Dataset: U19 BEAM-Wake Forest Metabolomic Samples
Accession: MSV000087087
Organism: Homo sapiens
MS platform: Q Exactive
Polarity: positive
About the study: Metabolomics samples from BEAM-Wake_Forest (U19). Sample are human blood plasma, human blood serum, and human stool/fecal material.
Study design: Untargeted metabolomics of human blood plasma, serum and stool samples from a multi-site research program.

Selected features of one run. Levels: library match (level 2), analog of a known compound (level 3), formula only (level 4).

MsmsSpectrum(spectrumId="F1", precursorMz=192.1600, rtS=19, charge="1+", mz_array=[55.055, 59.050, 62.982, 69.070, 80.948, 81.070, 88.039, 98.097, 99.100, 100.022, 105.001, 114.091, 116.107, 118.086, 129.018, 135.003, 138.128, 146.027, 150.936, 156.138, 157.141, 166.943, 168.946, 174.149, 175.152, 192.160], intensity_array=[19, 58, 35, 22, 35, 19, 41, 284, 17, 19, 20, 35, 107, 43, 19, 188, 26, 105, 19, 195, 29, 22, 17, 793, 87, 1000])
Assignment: Formula C9H21NO3, ion [M+H]+. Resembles Triisopropanolamine (C(C(C)O)N(CC(C)O)CC(C)O) but not peak for peak; possibly an isomer.
Peak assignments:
- 192.160: C9H22NO3+ (precursor)
- 174.149: C9H20NO2+
- 156.138: C9H18NO+
- 138.128: C9H16N+
- 116.107: C6H14NO+
- 114.091: C6H12NO+
- 98.097: C6H12N+
- 81.070: C6H9+
- 59.050: C3H7O+

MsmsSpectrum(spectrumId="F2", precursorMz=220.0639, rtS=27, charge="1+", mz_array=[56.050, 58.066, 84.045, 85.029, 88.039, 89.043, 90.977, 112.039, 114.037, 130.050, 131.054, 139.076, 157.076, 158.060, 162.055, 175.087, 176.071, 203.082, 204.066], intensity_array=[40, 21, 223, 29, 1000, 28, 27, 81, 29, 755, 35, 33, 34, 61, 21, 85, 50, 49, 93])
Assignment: Ion C8H14NO4S+, likely [M+H]+ of C8H13NO4S; structure open. Class: Carboxylic acids and derivatives.
Peak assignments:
- 130.050: C5H8NO3+
- 112.039: C5H6NO2+
- 88.039: C3H6NO2+
- 84.045: C4H6NO+
- 56.050: C3H6N+
Candidates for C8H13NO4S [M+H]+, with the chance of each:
- N-acetyl-S-(1Z)-propenyl-cysteine-sulfoxide, CC=CS(=O)CC(NC(C)=O)C(=O)O: 0.19
- other: 0.81

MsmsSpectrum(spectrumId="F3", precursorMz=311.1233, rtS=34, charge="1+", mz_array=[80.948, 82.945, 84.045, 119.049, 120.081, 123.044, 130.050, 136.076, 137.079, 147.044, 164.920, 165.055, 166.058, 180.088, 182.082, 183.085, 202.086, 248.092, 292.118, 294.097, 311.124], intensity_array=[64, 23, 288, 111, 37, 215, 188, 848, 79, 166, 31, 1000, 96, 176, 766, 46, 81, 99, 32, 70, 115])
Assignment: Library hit: Glutamyltyrosine; C14H18N2O6; [M+H]+; NC(CCC(O)=NC(Cc1ccc(O)cc1)C(=O)O)C(=O)O. Class: Organic acids and derivatives > Carboxylic acids and derivatives.
Peak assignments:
- 311.124: C14H19N2O6+ (precursor)
- 294.097: C14H16NO6+
- 248.092: C13H14NO4+
- 202.086: C12H12NO2+
- 182.082: C9H12NO3+
- 165.055: C9H9O3+ from *C(Cc1ccc(O)cc1)C(=O)O
- 147.044: C9H7O2+
- 136.076: C8H10NO+ tyrosine immonium
- 130.050: C5H8NO3+
- 123.044: C7H7O2+
- 119.049: C8H7O+
- 84.045: C4H6NO+

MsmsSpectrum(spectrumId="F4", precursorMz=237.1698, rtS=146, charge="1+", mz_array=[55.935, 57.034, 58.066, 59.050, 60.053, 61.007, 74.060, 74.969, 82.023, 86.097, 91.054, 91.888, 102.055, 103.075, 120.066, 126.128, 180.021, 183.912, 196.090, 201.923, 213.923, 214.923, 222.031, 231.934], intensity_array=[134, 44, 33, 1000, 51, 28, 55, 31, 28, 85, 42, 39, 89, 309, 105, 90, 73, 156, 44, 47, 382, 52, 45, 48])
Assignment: Ion C11H25O5+, likely [M+H]+ of C11H24O5; structure open. Class: Organooxygen compounds.
Peak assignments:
- 103.075: C5H11O2+
- 91.054: C7H7+
- 59.050: C3H7O+
- 57.034: C3H5O+
Candidates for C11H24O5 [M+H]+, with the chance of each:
- COCCOCCCOCCOCCOC (in silico): 0.07
- COCCOCCOCC(C)OCCOC (in silico): 0.03
- other: 0.90

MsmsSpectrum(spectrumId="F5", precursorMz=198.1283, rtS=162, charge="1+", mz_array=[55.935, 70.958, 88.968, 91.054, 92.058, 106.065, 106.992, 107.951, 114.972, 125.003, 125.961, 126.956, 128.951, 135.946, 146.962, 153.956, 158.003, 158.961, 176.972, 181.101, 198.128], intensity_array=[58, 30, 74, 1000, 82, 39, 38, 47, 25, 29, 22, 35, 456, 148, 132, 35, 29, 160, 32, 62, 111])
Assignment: Composition C14H16N+; not identified further. Class: Benzene and substituted derivatives.
Peak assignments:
- 198.128: C14H16N+ (precursor)
- 181.101: C14H13+
- 91.054: C7H7+

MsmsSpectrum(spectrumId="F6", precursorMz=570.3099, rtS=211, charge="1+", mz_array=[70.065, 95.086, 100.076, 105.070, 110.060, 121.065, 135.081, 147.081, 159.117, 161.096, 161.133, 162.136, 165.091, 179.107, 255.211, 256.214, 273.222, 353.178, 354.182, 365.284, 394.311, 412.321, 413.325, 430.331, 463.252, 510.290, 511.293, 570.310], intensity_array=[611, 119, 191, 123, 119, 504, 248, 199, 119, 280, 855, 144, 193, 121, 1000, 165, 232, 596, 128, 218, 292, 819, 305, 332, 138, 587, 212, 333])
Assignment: Ion C29H48NO8S+, likely [M+H]+ of C29H47NO8S; structure open.
Peak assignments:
- 570.310: C29H48NO8S+ (precursor)
- 510.290: C27H44NO6S+
- 463.252: C26H39O5S+
- 430.331: C27H44NO3+
- 412.321: C27H42NO2+
- 394.311: C27H40NO+
- 365.284: C26H37O+
- 353.178: C19H29O4S+
- 273.222: C19H29O+
- 255.211: C19H27+
- 179.107: C11H15O2+
- 165.091: C10H13O2+
- 161.133: C12H17+
- 161.096: C11H13O+
- 159.117: C12H15+
- 147.081: C10H11O+
- 135.081: C9H11O+
- 121.065: C8H9O+
- 110.060: C6H8NO+
- 105.070: C8H9+
- 100.076: C5H10NO+
- 95.086: C7H11+
- 70.065: C4H8N+

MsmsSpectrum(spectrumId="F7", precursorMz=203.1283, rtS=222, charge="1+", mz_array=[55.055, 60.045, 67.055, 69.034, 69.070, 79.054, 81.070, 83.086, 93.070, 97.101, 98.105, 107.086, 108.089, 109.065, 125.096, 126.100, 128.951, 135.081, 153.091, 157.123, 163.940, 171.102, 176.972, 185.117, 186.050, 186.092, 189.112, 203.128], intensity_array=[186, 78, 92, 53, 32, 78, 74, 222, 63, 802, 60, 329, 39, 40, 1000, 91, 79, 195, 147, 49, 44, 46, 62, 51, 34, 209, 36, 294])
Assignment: Composition C10H19O4+; not identified further.
Peak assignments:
- 203.128: C10H19O4+ (precursor)
- 185.117: C10H17O3+
- 171.102: C9H15O3+
- 157.123: C9H17O2+
- 153.091: C9H13O2+
- 135.081: C9H11O+
- 125.096: C8H13O+
- 107.086: C8H11+
- 97.101: C7H13+
- 93.070: C7H9+
- 83.086: C6H11+
- 81.070: C6H9+
- 79.054: C6H7+
- 69.034: C4H5O+
- 67.055: C5H7+
- 55.055: C4H7+

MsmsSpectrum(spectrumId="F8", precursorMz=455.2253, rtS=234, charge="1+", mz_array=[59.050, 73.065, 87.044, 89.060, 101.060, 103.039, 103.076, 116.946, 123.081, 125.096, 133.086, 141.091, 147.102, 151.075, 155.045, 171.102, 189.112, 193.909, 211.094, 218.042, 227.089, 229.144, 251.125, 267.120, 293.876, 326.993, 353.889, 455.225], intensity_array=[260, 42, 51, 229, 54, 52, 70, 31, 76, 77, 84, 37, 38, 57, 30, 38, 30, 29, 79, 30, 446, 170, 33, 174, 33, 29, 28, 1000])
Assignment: Ion C21H36NaO9+, likely [M+Na]+ of C21H36O9; structure open.
Peak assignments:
- 455.225: C21H36NaO9+ (precursor)
- 267.120: C12H20NaO5+
- 251.125: C12H20NaO4+
- 229.144: C12H21O4+
- 227.089: C9H16NaO5+
- 211.094: C9H16NaO4+
- 189.112: C9H17O4+
- 171.102: C9H15O3+
- 151.075: C9H11O2+
- 147.102: C7H15O3+
- 141.091: C8H13O2+
- 133.086: C6H13O3+
- 125.096: C8H13O+
- 123.081: C8H11O+
- 103.076: C5H11O2+
- 103.039: C4H7O3+
- 101.060: C5H9O2+
- 89.060: C4H9O2+
- 87.044: C4H7O2+
- 73.065: C4H9O+
- 59.050: C3H7O+

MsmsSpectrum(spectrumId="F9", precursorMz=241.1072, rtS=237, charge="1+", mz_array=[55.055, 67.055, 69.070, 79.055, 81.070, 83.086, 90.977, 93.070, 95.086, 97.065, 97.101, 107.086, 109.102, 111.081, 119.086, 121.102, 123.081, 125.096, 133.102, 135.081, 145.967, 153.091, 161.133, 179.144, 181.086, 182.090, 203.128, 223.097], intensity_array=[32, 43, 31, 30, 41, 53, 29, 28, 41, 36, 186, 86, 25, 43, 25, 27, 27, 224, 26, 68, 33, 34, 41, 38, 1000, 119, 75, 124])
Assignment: Ion C12H17O5+, likely [M+H]+ of C12H16O5; structure open.
Peak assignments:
- 223.097: C12H15O4+
- 181.086: C10H13O3+
- 135.081: C9H11O+
- 125.096: C8H13O+
- 111.081: C7H11O+
- 107.086: C8H11+
- 97.101: C7H13+
- 95.086: C7H11+
- 83.086: C6H11+
- 81.070: C6H9+
- 67.055: C5H7+

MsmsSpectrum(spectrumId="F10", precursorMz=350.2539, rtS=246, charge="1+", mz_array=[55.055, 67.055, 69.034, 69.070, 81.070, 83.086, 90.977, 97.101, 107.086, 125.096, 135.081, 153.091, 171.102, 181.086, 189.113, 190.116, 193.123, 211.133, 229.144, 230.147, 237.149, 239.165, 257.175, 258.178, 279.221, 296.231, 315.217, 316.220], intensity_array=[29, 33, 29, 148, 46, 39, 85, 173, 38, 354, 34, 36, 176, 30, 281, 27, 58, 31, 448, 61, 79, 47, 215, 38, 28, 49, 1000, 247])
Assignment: Ion C17H36NO6+, likely [M+NH4]+ of C17H32O6; structure open.
Peak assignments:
- 315.217: C17H31O5+
- 257.175: C14H25O4+
- 239.165: C14H23O3+
- 237.149: C14H21O3+
- 189.113: C9H17O4+
- 171.102: C9H15O3+
- 125.096: C8H13O+
- 97.101: C7H13+
- 81.070: C6H9+
- 69.070: C5H9+

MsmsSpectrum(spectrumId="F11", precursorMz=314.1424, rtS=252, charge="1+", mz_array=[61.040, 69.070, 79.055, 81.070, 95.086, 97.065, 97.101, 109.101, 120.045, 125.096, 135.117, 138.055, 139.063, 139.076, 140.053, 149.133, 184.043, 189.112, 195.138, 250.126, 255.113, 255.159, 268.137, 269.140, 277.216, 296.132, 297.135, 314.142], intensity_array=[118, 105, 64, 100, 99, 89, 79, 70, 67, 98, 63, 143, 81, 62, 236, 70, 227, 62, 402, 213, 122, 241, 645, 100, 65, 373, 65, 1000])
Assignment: Ion C15H24NO4S+, likely [M+H]+ of C15H23NO4S; structure open.
Peak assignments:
- 314.142: C15H24NO4S+ (precursor)
- 296.132: C15H22NO3S+
- 268.137: C14H22NO2S+
- 255.159: C14H23O4+
- 250.126: C14H20NOS+
- 195.138: C12H19O2+
- 189.112: C9H17O4+
- 184.043: C8H10NO2S+
- 149.133: C11H17+
- 140.053: C7H10NS+
- 139.076: C8H11O2+
- 139.063: C7H9NO2+•
- 138.055: C7H8NO2+
- 135.117: C10H15+
- 125.096: C8H13O+
- 120.045: C7H6NO+
- 109.101: C8H13+
- 97.101: C7H13+
- 97.065: C6H9O+
- 95.086: C7H11+
- 81.070: C6H9+
- 79.055: C6H7+
- 69.070: C5H9+

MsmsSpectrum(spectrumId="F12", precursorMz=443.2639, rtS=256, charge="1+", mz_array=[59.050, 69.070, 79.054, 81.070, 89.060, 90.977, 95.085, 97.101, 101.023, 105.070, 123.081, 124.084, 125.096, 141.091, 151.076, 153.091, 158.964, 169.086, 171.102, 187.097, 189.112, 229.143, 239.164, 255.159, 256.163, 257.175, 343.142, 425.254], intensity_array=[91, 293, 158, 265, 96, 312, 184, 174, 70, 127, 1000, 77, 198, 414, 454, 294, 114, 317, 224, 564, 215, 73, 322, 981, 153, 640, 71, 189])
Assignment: Composition C23H39O8+; not identified further.
Peak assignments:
- 425.254: C23H37O7+
- 257.175: C14H25O4+
- 255.159: C14H23O4+
- 239.164: C14H23O3+
- 229.143: C12H21O4+
- 189.112: C9H17O4+
- 187.097: C9H15O4+
- 171.102: C9H15O3+
- 169.086: C9H13O3+
- 153.091: C9H13O2+
- 151.076: C9H11O2+
- 141.091: C8H13O2+
- 125.096: C8H13O+
- 123.081: C8H11O+
- 105.070: C8H9+
- 101.023: C4H5O3+
- 97.101: C7H13+
- 95.085: C7H11+
- 89.060: C4H9O2+
- 81.070: C6H9+
- 79.054: C6H7+
- 69.070: C5H9+
- 59.050: C3H7O+

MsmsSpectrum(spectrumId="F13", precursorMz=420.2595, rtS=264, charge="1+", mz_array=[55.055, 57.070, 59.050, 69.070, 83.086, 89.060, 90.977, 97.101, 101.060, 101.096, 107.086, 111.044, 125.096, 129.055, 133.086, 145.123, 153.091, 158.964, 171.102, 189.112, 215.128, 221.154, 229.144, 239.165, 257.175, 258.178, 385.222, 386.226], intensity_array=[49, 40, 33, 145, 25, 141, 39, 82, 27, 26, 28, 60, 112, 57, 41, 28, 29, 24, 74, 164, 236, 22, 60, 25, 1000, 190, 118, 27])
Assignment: Ion C20H38NO8+, likely [M+NH4]+ of C20H34O8; structure open.
Peak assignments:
- 385.222: C20H33O7+
- 257.175: C14H25O4+
- 229.144: C12H21O4+
- 215.128: C11H19O4+
- 189.112: C9H17O4+
- 171.102: C9H15O3+
- 133.086: C6H13O3+
- 129.055: C6H9O3+
- 125.096: C8H13O+
- 111.044: C6H7O2+
- 97.101: C7H13+
- 89.060: C4H9O2+
- 69.070: C5H9+
- 55.055: C4H7+
Candidates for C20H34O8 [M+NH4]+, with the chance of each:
- CC(C)(COC(=O)CCCCCCCC(=O)O)COC(=O)CCCCC(=O)O (in silico): 0.21
- other: 0.79

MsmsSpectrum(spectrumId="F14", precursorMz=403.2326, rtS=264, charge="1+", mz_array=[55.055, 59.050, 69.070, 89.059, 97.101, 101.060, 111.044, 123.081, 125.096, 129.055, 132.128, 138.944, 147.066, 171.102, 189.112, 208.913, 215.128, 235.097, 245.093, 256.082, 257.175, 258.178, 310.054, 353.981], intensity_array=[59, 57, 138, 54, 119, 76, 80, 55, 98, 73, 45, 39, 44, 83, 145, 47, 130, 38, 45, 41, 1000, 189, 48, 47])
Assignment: Ion C20H35O8+, likely [M+H]+ of C20H34O8; structure open.
Peak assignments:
- 257.175: C14H25O4+
- 215.128: C11H19O4+
- 189.112: C9H17O4+
- 171.102: C9H15O3+
- 147.066: C6H11O4+
- 129.055: C6H9O3+
- 125.096: C8H13O+
- 123.081: C8H11O+
- 111.044: C6H7O2+
- 101.060: C5H9O2+
- 97.101: C7H13+
- 89.059: C4H9O2+
- 69.070: C5H9+
- 59.050: C3H7O+
- 55.055: C4H7+
Candidates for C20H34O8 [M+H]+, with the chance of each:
- CC(C)(COC(=O)CCCCCCCC(=O)O)COC(=O)CCCCC(=O)O (in silico): 0.18
- other: 0.82

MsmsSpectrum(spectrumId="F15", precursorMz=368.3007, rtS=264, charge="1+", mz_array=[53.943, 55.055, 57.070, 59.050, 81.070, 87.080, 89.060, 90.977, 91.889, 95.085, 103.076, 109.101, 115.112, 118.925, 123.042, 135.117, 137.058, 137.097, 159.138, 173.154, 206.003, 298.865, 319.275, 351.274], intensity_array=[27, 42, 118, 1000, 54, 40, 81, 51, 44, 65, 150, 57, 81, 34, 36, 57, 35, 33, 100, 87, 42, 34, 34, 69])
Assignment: Ion C18H42NO6+, likely [M+NH4]+ of C18H38O6; structure open. Class: Organooxygen compounds.
Peak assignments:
- 351.274: C18H39O6+
- 173.154: C10H21O2+
- 159.138: C9H19O2+
- 135.117: C10H15+
- 115.112: C7H15O+
- 109.101: C8H13+
- 103.076: C5H11O2+
- 95.085: C7H11+
- 89.060: C4H9O2+
- 87.080: C5H11O+
- 81.070: C6H9+
- 59.050: C3H7O+
- 57.070: C4H9+
- 55.055: C4H7+

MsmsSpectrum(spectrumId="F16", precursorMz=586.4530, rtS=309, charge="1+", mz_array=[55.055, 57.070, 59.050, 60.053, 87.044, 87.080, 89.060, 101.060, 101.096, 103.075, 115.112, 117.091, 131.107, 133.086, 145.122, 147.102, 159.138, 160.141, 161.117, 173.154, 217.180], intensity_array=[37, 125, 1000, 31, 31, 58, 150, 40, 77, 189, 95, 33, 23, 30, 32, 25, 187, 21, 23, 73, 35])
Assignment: Ion C29H64NO10+, likely [M+NH4]+ of C29H60O10; structure open. Class: Organooxygen compounds.
Peak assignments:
- 173.154: C10H21O2+
- 159.138: C9H19O2+
- 115.112: C7H15O+
- 103.075: C5H11O2+
- 101.096: C6H13O+
- 101.060: C5H9O2+
- 89.060: C4H9O2+
- 87.080: C5H11O+
- 59.050: C3H7O+
- 57.070: C4H9+

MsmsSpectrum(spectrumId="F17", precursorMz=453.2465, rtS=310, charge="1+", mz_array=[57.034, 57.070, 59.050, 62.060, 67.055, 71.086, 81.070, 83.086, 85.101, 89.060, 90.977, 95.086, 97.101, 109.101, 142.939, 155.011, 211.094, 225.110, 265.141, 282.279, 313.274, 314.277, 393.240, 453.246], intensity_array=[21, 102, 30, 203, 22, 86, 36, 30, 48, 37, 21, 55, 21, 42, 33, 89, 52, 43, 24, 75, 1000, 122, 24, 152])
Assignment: Ion C22H38NaO8+, likely [M+Na]+ of C22H38O8; structure open. Another ion of the same compound would help confirm this.
Peak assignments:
- 453.246: C22H38NaO8+ (precursor)
- 313.274: C19H37O3+
- 225.110: C10H18NaO4+
- 211.094: C9H16NaO4+
- 109.101: C8H13+
- 95.086: C7H11+
- 85.101: C6H13+
- 71.086: C5H11+
- 57.070: C4H9+

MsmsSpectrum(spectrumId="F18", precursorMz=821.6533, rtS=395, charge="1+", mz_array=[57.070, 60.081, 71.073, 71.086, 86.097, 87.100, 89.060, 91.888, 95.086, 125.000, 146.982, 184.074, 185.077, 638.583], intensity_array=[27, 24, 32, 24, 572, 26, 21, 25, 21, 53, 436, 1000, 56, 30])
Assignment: Composition C46H91N2NaO6P+; not identified further. Class: Sphingolipids.
Peak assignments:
- 146.982: C2H5NaO4P+
- 86.097: C5H12N+

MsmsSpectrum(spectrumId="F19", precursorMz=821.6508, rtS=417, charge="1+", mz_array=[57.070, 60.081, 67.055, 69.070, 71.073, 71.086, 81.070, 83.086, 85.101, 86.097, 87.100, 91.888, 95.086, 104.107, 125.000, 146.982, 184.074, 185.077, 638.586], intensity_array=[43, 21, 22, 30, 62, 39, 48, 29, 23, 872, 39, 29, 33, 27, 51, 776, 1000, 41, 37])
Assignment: Composition C46H91N2NaO6P+; not identified further.
Peak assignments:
- 146.982: C2H5NaO4P+
- 86.097: C5H12N+
- 81.070: C6H9+
- 57.070: C4H9+

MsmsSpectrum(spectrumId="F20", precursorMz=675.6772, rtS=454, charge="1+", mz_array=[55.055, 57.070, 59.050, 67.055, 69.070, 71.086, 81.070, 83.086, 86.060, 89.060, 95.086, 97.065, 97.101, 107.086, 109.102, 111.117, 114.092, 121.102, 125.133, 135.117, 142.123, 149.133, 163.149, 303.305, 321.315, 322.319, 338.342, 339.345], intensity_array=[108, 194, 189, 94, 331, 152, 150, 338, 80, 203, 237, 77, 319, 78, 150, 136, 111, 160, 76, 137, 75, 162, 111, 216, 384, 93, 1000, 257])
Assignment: Composition C44H87N2O2+; not identified further. Class: Fatty Acyls.
Peak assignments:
- 338.342: C22H44NO+
- 321.315: C22H41O+
- 303.305: C22H39+
- 163.149: C12H19+
- 149.133: C11H17+
- 142.123: C8H16NO+
- 135.117: C10H15+
- 125.133: C9H17+
- 121.102: C9H13+
- 114.092: C6H12NO+
- 111.117: C8H15+
- 109.102: C8H13+
- 107.086: C8H11+
- 97.101: C7H13+
- 97.065: C6H9O+
- 95.086: C7H11+
- 86.060: C4H8NO+
- 83.086: C6H11+
- 81.070: C6H9+
- 71.086: C5H11+
- 69.070: C5H9+
- 67.055: C5H7+
- 59.050: C3H7O+
- 57.070: C4H9+
- 55.055: C4H7+

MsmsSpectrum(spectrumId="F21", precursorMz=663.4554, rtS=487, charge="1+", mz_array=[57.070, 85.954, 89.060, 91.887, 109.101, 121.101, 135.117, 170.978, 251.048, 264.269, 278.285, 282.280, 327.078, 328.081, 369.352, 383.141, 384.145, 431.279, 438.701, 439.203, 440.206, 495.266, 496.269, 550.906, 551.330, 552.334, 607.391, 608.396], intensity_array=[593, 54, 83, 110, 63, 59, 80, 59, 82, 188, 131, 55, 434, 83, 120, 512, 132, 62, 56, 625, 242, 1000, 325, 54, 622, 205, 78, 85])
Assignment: Tentative composition C42H64O4P+. Class: Organic phosphoric acids and derivatives.
Peak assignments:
- 607.391: C38H56O4P+
- 551.330: C34H48O4P+
- 495.266: C30H40O4P+
- 439.203: C26H32O4P+
- 383.141: C22H24O4P+
- 369.352: C27H45+
- 327.078: C18H16O4P+
- 251.048: C12H12O4P+
- 135.117: C10H15+
- 121.101: C9H13+
- 109.101: C8H13+
- 57.070: C4H9+
Candidates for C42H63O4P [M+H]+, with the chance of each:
- Tris(2,4-di-tert-butylphenyl)phosphate, CC(C)(C)c1ccc(OP(=O)(Oc2ccc(C(C)(C)C)cc2C(C)(C)C)Oc2ccc(C(C)(C)C)cc2C(C)(C)C)c(C(C)(C)C)c1: 0.38
- other: 0.62
